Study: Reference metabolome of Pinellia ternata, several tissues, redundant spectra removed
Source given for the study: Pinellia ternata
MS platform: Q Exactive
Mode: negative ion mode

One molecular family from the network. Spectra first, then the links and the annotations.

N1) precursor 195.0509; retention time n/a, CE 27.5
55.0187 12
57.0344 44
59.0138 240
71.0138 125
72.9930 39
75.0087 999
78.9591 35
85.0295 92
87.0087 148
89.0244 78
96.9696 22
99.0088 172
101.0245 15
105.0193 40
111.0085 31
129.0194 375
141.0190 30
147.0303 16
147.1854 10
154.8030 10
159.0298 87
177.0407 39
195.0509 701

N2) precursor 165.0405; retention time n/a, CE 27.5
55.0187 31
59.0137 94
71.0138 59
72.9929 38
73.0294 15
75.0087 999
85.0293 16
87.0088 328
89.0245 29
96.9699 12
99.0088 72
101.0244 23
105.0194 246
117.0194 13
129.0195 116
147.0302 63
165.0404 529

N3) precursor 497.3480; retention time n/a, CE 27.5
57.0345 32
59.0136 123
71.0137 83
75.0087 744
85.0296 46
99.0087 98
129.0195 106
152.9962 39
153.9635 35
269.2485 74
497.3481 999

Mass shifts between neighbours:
N2 to N1: +30.0104, +CH2O
N1 to N3: +302.2971, +C22H38

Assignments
N1: [M-H]- of C6H12O7. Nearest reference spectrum Gluconic acid, O=C(O)C(O)C(O)C(O)C(O)CO; the fit is partial, so an isomer is as likely. Stereochemistry is not determined. Belongs to Organooxygen compounds.
N2: The ion is C5H9O6-. Class: Organooxygen compounds.
N3: Tentative composition C28H49O7-.
